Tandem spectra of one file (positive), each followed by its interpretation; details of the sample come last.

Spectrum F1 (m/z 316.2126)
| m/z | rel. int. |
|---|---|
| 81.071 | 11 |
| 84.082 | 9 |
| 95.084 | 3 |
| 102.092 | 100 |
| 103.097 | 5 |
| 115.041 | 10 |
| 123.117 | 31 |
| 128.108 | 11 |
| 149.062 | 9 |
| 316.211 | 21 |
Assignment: Likely formula C16H29NO5 ([M+H]+, ion C16H30NO5+). Estimated probability 0.90. tR 2.2 min.
Ranked candidates for C16H29NO5 [M+H]+: 0.11 COC(=O)CCC(=O)OCCN1C(C)(C)CC(O)CC1(C)C | 0.03 CC1(C)CC(OC(=O)CCCC(=O)O)CC(C)(C)N1CCO (in silico) | 0.03 COC(=O)CCC(=O)OC1CC(C)(C)N(CCO)C(C)(C)C1 (in silico) | 0.83 none of these
Peak assignments: 81.071 C6H9+ | 84.082 C5H10N+ | 102.092 C5H12NO+ | 115.041 C5H7O3+ | 123.117 C9H15+ | 128.108 C7H14NO+ | 149.062 C9H9O2+ | 316.211 C16H30NO5+ (precursor)

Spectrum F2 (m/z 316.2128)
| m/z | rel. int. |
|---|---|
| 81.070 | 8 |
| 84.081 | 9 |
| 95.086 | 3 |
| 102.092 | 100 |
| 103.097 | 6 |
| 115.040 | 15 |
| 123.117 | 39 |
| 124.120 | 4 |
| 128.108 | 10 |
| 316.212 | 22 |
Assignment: Likely formula C16H29NO5 ([M+H]+, ion C16H30NO5+). Likely class: Fatty Acyls. Estimated probability 0.91. tR 2.4 min.
Ranked candidates for C16H29NO5 [M+H]+: 0.11 COC(=O)CCC(=O)OCCN1C(C)(C)CC(O)CC1(C)C | 0.03 CC1(C)CC(OC(=O)CCCC(=O)O)CC(C)(C)N1CCO (in silico) | 0.03 COC(=O)CCC(=O)OC1CC(C)(C)N(CCO)C(C)(C)C1 (in silico) | 0.83 none of these
Peak assignments: 81.070 C6H9+ | 84.081 C5H10N+ | 102.092 C5H12NO+ | 115.040 C5H7O3+ | 123.117 C9H15+ | 128.108 C7H14NO+ | 316.212 C16H30NO5+ (precursor)

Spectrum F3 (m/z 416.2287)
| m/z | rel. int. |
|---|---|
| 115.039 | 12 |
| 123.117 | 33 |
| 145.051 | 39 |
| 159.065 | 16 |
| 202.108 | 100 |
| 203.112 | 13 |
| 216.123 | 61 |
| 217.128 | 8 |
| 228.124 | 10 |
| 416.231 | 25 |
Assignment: Likely formula C20H33NO8 ([M+H]+, ion C20H34NO8+). Estimated probability 0.94. tR 2.9 min.
Peak assignments: 115.039 C5H7O3+ | 123.117 C9H15+ | 145.051 C6H9O4+ | 159.065 C7H11O4+ | 202.108 C9H16NO4+ | 216.123 C10H18NO4+ | 228.124 C11H18NO4+ | 416.231 C20H34NO8+ (precursor)

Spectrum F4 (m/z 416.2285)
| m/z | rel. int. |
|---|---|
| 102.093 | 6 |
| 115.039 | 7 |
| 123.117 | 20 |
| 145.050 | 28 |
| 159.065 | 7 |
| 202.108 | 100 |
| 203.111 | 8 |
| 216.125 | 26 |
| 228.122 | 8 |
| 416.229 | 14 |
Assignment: Likely formula C20H33NO8 ([M+H]+, ion C20H34NO8+). Estimated probability 0.94. tR 2.9 min.
Ranked candidates for C20H33NO8 [M+H]+: 0.21 COC(=O)CCC(=O)OC1CC(C)(C)N(CCOC(=O)CCC(=O)O)C(C)(C)C1 (in silico) | 0.79 none of these
Peak assignments: 102.093 C5H12NO+ | 115.039 C5H7O3+ | 123.117 C9H15+ | 145.050 C6H9O4+ | 202.108 C9H16NO4+ | 216.125 C10H18NO4+ | 416.229 C20H34NO8+ (precursor)

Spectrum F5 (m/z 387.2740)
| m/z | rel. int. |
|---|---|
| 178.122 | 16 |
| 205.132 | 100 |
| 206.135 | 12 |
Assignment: Composition C20H36N4NaO2+; not identified further. Estimated probability 0.98. tR 3.6 min.
Peak assignments: 178.122 C9H17NNaO+ | 205.132 C10H18N2NaO+

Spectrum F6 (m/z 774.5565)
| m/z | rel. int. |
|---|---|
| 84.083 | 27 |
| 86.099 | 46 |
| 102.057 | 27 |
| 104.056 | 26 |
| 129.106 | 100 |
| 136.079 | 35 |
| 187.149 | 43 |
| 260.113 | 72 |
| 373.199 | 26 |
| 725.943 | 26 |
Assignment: Unassigned. tR 4.0 min.

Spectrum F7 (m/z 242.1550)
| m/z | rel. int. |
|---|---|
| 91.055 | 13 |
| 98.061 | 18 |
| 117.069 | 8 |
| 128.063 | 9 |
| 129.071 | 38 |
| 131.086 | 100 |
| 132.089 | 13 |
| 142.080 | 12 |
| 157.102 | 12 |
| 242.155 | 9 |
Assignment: Composition C16H20NO+; not identified further. Estimated probability 1.00. tR 5.0 min.
Peak assignments: 91.055 C7H7+ | 98.061 C5H8NO+ | 129.071 C10H9+ | 131.086 C10H11+ | 157.102 C12H13+ (C4H7NO lost) | 242.155 C16H20NO+ (precursor)

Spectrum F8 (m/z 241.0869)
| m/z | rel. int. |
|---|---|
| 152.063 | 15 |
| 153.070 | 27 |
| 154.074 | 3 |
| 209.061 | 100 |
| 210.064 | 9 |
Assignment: Neutral formula C15H12O3 ([M+H]+); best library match Methyl 2-benzoylbenzoate, SMILES COC(=O)c1ccccc1C(=O)c1ccccc1. tR 5.3 min.
Peak assignments: 152.063 C12H8+• | 153.070 C12H9+ (C3H4O3 lost) | 209.061 C14H9O2+ (CH4O lost)

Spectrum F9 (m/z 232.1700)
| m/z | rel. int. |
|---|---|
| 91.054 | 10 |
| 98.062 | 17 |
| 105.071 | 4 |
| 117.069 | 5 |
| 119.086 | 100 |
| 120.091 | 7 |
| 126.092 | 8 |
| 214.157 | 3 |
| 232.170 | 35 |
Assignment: Composition C15H22NO+; not identified further. Estimated probability 1.00. tR 5.3 min.
Peak assignments: 91.054 C7H7+ | 105.071 C8H9+ | 119.086 C9H11+ | 126.092 C7H12NO+ | 232.170 C15H22NO+ (precursor)

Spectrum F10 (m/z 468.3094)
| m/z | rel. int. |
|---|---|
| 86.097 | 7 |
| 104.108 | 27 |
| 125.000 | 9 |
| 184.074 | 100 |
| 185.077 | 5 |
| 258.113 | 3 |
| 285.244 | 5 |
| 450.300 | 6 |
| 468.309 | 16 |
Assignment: [M+H]+ of LPC 14:0, C22H46NO7P (rule-based lipid annotation). Branching and the place of the chain on the backbone are not determined. tR 5.9 min.
Peak assignments: 86.097 C5H12N+ | 104.108 C5H14NO+ | 125.000 C2H6O4P+ | 184.074 C5H15NO4P+ | 285.244 C17H33O3+ | 450.300 C22H45NO6P+ (H2O lost) | 468.309 C22H47NO7P+ (precursor)

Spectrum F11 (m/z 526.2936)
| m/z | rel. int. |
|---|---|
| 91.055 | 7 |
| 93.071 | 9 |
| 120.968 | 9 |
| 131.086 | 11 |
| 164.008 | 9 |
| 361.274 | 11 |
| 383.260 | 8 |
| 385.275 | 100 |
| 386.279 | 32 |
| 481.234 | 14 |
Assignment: Level 3: LPE 22:6 | C27H44NO7P | [M+H]+. Double-bond position and branching are not determined. tR 6.1 min.
Peak assignments: 91.055 C7H7+ | 93.071 C7H9+ | 131.086 C10H11+ | 361.274 C23H37O3+ | 385.275 C25H37O3+

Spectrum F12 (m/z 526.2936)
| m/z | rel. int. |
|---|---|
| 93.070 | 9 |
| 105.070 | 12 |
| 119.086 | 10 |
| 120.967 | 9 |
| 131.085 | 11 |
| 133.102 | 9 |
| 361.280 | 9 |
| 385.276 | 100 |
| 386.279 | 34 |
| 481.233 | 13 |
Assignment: Composition C27H45NO7P+; not identified further. Estimated probability 1.00. tR 6.2 min.
Peak assignments: 93.070 C7H9+ | 105.070 C8H9+ | 119.086 C9H11+ | 131.085 C10H11+ | 133.102 C10H13+ | 385.276 C25H37O3+

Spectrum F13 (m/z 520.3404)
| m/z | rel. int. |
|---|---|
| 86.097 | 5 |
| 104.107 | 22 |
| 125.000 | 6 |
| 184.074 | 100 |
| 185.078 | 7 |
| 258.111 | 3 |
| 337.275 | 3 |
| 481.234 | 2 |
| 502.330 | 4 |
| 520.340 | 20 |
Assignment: Lipid: LPC 18:2 (C26H50NO7P, [M+H]+). tR 6.2 min.
Peak assignments: 86.097 C5H12N+ | 104.107 C5H14NO+ | 125.000 C2H6O4P+ | 184.074 C5H15NO4P+ | 502.330 C26H49NO6P+ (H2O lost) | 520.340 C26H51NO7P+ (precursor)

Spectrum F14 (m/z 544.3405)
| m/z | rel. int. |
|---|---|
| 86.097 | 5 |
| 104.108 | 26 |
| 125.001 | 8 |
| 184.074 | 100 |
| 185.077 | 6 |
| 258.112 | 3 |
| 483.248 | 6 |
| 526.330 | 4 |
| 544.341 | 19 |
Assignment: Fragments are those of a lysophosphatidylcholine. Mass fits LPC 20:4, C28H50NO7P, as [M+H]+. Double-bond position and branching are not determined. tR 6.3 min.
Peak assignments: 86.097 C5H12N+ | 104.108 C5H14NO+ | 125.001 C2H6O4P+ | 184.074 C5H15NO4P+ | 544.341 C28H51NO7P+ (precursor)

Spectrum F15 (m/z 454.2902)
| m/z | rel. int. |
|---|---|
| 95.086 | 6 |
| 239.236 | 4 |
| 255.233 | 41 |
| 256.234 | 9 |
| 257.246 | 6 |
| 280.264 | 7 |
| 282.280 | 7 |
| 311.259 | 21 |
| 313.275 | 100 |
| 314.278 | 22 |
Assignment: Composition C21H45NO7P+; not identified further. Estimated probability 1.00. tR 6.3 min.
Peak assignments: 95.086 C7H11+ | 239.236 C16H31O+ | 255.233 C16H31O2+ | 280.264 C18H34NO+ | 282.280 C18H36NO+ | 311.259 C19H35O3+ | 313.275 C19H37O3+

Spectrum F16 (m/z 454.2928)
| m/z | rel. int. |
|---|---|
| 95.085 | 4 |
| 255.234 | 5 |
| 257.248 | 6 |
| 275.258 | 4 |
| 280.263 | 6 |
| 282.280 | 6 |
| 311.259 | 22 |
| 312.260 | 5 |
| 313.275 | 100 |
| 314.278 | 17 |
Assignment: Level 3: LPE 16:0 | C21H44NO7P | [M+H]+. tR 6.3 min.
Peak assignments: 95.085 C7H11+ | 255.234 C16H31O2+ | 257.248 C16H33O2+ | 280.263 C18H34NO+ | 282.280 C18H36NO+ | 311.259 C19H35O3+ | 313.275 C19H37O3+

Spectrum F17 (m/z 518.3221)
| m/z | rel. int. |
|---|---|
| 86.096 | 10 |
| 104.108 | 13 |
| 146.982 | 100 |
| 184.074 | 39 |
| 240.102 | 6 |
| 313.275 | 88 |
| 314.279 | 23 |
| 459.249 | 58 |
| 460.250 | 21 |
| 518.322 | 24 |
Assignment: Tentative: LPC 16:0 (C24H50NO7P, [M+Na]+). Branching and the place of the chain on the backbone are not determined. tR 6.3 min.
Peak assignments: 86.096 C5H12N+ | 104.108 C5H14NO+ | 146.982 C2H5NaO4P+ | 313.275 C19H37O3+ | 459.249 C21H41NaO7P+ (C3H9N lost) | 518.322 C24H50NNaO7P+ (precursor)

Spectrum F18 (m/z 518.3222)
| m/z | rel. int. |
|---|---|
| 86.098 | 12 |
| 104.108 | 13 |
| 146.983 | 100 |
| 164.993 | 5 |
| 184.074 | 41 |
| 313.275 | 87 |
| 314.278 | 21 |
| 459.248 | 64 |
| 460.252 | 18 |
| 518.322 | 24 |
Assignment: Level 3: C24H50NO7P | [M+Na]+ | LPC 16:0 or isomer. The spectrum gives chain length, not branching or attachment site. tR 6.3 min.
Peak assignments: 86.098 C5H12N+ | 104.108 C5H14NO+ | 146.983 C2H5NaO4P+ | 313.275 C19H37O3+ | 459.248 C21H41NaO7P+ (C3H9N lost) | 518.322 C24H50NNaO7P+ (precursor)

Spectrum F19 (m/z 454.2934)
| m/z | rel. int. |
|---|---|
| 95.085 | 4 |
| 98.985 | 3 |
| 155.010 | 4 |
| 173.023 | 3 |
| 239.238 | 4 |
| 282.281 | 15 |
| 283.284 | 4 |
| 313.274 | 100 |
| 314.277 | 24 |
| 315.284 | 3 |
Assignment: Level 3: LPE 16:0 | C21H44NO7P | [M+H]+. tR 6.4 min.
Peak assignments: 155.010 C3H8O5P+ | 282.281 C18H36NO+ | 313.274 C19H37O3+

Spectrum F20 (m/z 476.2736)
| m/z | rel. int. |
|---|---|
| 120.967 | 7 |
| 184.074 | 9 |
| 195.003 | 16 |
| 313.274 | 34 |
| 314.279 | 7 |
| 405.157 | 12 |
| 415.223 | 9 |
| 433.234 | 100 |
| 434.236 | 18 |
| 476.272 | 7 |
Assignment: [M+Na]+ of C21H44NO7P. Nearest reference: LPE 16:0; the fit is partial. tR 6.4 min.
Peak assignments: 195.003 C3H9NaO6P+ | 313.274 C19H37O3+ | 415.223 C19H37NaO6P+ (C2H7NO lost) | 433.234 C19H39NaO7P+ (C2H5N lost) | 476.272 C21H44NNaO7P+ (precursor)

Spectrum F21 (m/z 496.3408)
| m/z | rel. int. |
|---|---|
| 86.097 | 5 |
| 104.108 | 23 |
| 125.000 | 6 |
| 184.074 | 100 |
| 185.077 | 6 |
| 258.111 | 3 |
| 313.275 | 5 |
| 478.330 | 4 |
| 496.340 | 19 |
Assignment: lysophosphatidylcholine; LPC 16:0; C24H50NO7P; [M+H]+. The spectrum gives chain length, not branching or attachment site. tR 6.4 min.
Peak assignments: 86.097 C5H12N+ | 104.108 C5H14NO+ | 125.000 C2H6O4P+ | 184.074 C5H15NO4P+ | 313.275 C19H37O3+ | 478.330 C24H49NO6P+ (H2O lost) | 496.340 C24H51NO7P+ (precursor)

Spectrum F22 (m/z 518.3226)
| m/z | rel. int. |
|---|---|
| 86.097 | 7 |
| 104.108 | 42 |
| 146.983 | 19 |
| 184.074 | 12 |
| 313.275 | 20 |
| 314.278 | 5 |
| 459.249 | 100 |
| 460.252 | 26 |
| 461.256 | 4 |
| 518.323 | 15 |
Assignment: [M+Na]+ of C24H50NO7P. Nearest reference: LPC 16:0; the fit is partial. The spectrum gives chain length, not branching or attachment site. tR 6.4 min.
Peak assignments: 86.097 C5H12N+ | 104.108 C5H14NO+ | 146.983 C2H5NaO4P+ | 313.275 C19H37O3+ | 459.249 C21H41NaO7P+ (C3H9N lost)

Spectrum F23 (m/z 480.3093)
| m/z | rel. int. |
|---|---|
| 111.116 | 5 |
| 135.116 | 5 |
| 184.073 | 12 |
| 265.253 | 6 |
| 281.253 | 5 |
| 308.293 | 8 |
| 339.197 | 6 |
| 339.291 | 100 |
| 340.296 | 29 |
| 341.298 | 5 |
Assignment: Composition C23H47NO7P+; not identified further. Estimated probability 1.00. tR 6.5 min.
Peak assignments: 111.116 C8H15+ | 135.116 C10H15+ | 184.073 C5H15NO4P+ | 265.253 C18H33O+ | 339.197 C15H32O6P+ | 339.291 C21H39O3+

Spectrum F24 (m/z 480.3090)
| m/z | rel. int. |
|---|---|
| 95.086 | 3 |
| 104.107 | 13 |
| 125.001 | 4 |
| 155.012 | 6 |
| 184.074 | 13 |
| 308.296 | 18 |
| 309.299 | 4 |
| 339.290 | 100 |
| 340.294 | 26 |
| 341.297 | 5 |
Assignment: Composition C23H47NO7P+; not identified further. Likely class: Glycerophospholipids. Estimated probability 1.00. tR 6.5 min.
Peak assignments: 104.107 C5H14NO+ | 155.012 C3H8O5P+ | 184.074 C5H15NO4P+ | 308.296 C20H38NO+ | 339.290 C21H39O3+

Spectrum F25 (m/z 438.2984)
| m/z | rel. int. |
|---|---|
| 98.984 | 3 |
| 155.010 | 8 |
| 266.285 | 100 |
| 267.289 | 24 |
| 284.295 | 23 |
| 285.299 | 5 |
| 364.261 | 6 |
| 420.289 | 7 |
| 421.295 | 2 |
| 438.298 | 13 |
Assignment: Level 3: C21H44NO6P | [M+H]+ | LPE O-16:1 or isomer. The chain is known only by its carbons and double bonds. tR 6.5 min.
Peak assignments: 98.984 H4O4P+ | 155.010 C3H8O5P+ | 266.285 C18H36N+ | 284.295 C18H38NO+ | 364.261 C18H39NO4P+ (C3H6O2 lost) | 420.289 C21H43NO5P+ (H2O lost) | 438.298 C21H45NO6P+ (precursor)

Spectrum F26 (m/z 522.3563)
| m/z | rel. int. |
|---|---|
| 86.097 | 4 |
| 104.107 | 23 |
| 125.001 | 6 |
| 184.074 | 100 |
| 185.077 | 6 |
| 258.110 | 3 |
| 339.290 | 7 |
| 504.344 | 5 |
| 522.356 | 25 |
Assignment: Fragments are those of a lysophosphatidylcholine. Mass fits LPC 18:1, C26H52NO7P, as [M+H]+. The chain is known only by its carbons and double bonds. tR 6.6 min.
Peak assignments: 86.097 C5H12N+ | 104.107 C5H14NO+ | 125.001 C2H6O4P+ | 184.074 C5H15NO4P+ | 339.290 C21H39O3+ | 504.344 C26H51NO6P+ (H2O lost) | 522.356 C26H53NO7P+ (precursor)

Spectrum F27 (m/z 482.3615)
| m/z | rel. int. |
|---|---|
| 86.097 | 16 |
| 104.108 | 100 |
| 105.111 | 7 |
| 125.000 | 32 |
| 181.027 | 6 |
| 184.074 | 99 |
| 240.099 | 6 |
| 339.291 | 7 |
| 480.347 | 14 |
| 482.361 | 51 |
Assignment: LPC O-16:0, C24H52NO6P, [M+H]+ (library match). tR 6.6 min.
Peak assignments: 86.097 C5H12N+ | 104.108 C5H14NO+ | 125.000 C2H6O4P+ | 184.074 C5H15NO4P+ | 482.361 C24H53NO6P+ (precursor)

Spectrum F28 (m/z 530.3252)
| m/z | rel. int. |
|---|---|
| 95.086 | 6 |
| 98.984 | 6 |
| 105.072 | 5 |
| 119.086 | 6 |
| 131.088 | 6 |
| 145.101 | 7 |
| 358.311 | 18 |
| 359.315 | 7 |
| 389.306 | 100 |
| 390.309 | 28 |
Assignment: lysophosphatidylethanolamine; LPE 22:4; C27H48NO7P; [M+H]+. The chain is known only by its carbons and double bonds. tR 6.7 min.
Peak assignments: 95.086 C7H11+ | 98.984 H4O4P+ | 119.086 C9H11+ | 145.101 C11H13+ | 358.311 C24H40NO+ | 389.306 C25H41O3+

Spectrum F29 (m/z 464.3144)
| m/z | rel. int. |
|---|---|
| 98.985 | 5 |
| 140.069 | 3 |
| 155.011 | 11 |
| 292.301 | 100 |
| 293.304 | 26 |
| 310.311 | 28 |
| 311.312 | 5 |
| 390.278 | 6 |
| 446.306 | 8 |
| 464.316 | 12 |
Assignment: Likely formula C23H46NO6P ([M+H]+, ion C23H47NO6P+). Estimated probability 0.99. tR 6.7 min.
Ranked candidates for C23H46NO6P [M+H]+: 0.14 CCCCCC=CCC=CCCCCCCCCNCCOP(=O)(O)OCC(O)CO (in silico) | 0.86 none of these
Peak assignments: 98.985 H4O4P+ | 155.011 C3H8O5P+ | 292.301 C20H38N+ | 310.311 C20H40NO+ | 390.278 C20H41NO4P+ (C3H6O2 lost) | 446.306 C23H45NO5P+ (H2O lost) | 464.316 C23H47NO6P+ (precursor)

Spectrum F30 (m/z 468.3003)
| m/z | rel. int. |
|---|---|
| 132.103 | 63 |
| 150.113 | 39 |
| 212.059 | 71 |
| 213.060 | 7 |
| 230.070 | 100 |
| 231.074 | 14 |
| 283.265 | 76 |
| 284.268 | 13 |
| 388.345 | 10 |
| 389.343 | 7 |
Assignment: Likely formula C22H45NO7S ([M+H]+, ion C22H46NO7S+). Estimated probability 0.94. tR 6.9 min.
Ranked candidates for C22H45NO7S [M+H]+: 0.22 CCCCCCCCCCCCCCCC(=O)OCCN(CCO)CCOS(=O)(=O)O (in silico) | 0.78 none of these
Peak assignments: 132.103 C6H14NO2+ | 150.113 C6H16NO3+ | 212.059 C6H14NO5S+ | 230.070 C6H16NO6S+ | 283.265 C18H35O2+ | 388.345 C22H46NO4+ (SO3 lost)

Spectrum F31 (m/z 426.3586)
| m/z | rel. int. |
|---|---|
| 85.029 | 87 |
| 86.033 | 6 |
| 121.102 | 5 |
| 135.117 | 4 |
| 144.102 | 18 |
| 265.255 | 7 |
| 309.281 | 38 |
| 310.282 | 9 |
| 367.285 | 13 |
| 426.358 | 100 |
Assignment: [M+H]+ of CAR 18:1, C25H47NO4 (rule-based lipid annotation). The chain is known only by its carbons and double bonds. tR 6.9 min.
Peak assignments: 85.029 C4H5O2+ | 121.102 C9H13+ | 135.117 C10H15+ | 144.102 C7H14NO2+ | 265.255 C18H33O+ | 309.281 C20H37O2+ | 367.285 C22H39O4+ (C3H9N lost) | 426.358 C25H48NO4+ (precursor)

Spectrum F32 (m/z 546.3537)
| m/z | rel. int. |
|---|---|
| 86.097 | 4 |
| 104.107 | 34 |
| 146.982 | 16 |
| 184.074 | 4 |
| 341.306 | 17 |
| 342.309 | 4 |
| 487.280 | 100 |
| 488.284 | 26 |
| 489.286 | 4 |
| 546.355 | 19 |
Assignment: [M+Na]+ of LPC 18:0, C26H54NO7P; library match, given at the level the spectrum supports. tR 7.0 min.
Peak assignments: 86.097 C5H12N+ | 104.107 C5H14NO+ | 146.982 C2H5NaO4P+ | 341.306 C21H41O3+ | 487.280 C23H45NaO7P+ (C3H9N lost)

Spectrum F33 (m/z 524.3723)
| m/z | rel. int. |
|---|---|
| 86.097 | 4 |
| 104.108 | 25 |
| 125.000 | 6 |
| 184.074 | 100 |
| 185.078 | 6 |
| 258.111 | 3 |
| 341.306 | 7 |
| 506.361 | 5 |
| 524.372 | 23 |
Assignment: [M+H]+ of LPC 18:0, C26H54NO7P (rule-based lipid annotation). tR 7.0 min.
Peak assignments: 86.097 C5H12N+ | 104.108 C5H14NO+ | 125.000 C2H6O4P+ | 184.074 C5H15NO4P+ | 341.306 C21H41O3+ | 506.361 C26H53NO6P+ (H2O lost) | 524.372 C26H55NO7P+ (precursor)

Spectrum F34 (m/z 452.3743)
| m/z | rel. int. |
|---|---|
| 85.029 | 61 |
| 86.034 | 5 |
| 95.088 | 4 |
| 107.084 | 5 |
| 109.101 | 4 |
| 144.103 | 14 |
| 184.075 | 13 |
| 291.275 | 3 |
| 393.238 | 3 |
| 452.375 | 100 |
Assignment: Composition C27H50NO4+; not identified further. Estimated probability 1.00. tR 7.1 min.
Peak assignments: 85.029 C4H5O2+ | 109.101 C8H13+ | 144.103 C7H14NO2+ | 184.075 C9H12O4+• | 452.375 C27H50NO4+ (precursor)

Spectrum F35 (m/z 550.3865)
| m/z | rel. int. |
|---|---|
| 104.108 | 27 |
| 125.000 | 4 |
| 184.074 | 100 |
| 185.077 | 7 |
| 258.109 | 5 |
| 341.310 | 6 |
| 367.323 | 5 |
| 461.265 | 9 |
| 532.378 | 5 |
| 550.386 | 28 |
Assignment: lysophosphatidylcholine; LPC 20:1; C28H56NO7P; [M+H]+. Double-bond position and branching are not determined. tR 7.2 min.
Peak assignments: 104.108 C5H14NO+ | 125.000 C2H6O4P+ | 184.074 C5H15NO4P+ | 367.323 C23H43O3+ | 532.378 C28H55NO6P+ (H2O lost) | 550.386 C28H57NO7P+ (precursor)

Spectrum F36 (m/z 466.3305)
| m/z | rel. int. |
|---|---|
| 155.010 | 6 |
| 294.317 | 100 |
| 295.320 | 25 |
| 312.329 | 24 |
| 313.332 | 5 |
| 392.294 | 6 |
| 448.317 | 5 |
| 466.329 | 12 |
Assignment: Likely formula C23H48NO6P ([M+H]+, ion C23H49NO6P+). Estimated probability 0.98. tR 7.2 min.
Ranked candidates for C23H48NO6P [M+H]+: 0.09 CCCCCCCCC=CCCCCCCCCNCCOP(=O)(O)OCC(O)CO (in silico) | 0.91 none of these
Peak assignments: 294.317 C20H40N+ | 312.329 C20H42NO+ | 392.294 C20H43NO4P+ (C3H6O2 lost) | 466.329 C23H49NO6P+ (precursor)

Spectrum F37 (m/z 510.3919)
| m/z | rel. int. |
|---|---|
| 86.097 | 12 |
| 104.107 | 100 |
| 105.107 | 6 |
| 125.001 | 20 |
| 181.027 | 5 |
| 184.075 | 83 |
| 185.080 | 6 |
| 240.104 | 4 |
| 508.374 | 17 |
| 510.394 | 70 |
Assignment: Lipid LPC O-18:0 (C26H56NO6P, [M+H]+), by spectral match. Branching and the place of the chain on the backbone are not determined. tR 7.2 min.
Peak assignments: 104.107 C5H14NO+ | 125.001 C2H6O4P+ | 181.027 C5H10O5P+ | 184.075 C5H15NO4P+ | 510.394 C26H57NO6P+ (precursor)

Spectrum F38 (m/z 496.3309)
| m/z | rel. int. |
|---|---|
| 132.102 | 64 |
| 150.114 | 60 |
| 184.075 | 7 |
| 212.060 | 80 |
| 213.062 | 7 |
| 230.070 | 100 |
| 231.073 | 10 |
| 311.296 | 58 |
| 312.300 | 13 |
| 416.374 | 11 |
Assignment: Likely formula C24H49NO7S ([M+H]+, ion C24H50NO7S+). Estimated probability 0.93. tR 7.5 min.
Ranked candidates for C24H49NO7S [M+H]+: 0.21 CCCCCCCCCCCCCCCCCC(=O)OCCN(CCO)CCOS(=O)(=O)O (in silico) | 0.79 none of these
Peak assignments: 132.102 C6H14NO2+ | 150.114 C6H16NO3+ | 212.060 C6H14NO5S+ | 230.070 C6H16NO6S+ | 311.296 C20H39O2+ | 416.374 C24H50NO4+ (SO3 lost)

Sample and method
Source: Mus musculus
MS platform: impact
Preparation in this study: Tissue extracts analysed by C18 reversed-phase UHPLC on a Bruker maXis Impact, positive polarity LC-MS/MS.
Sample: treatment: Trichomonas colonization; method: C18 RP-UHPLC positive maXis Impact; material: uterus
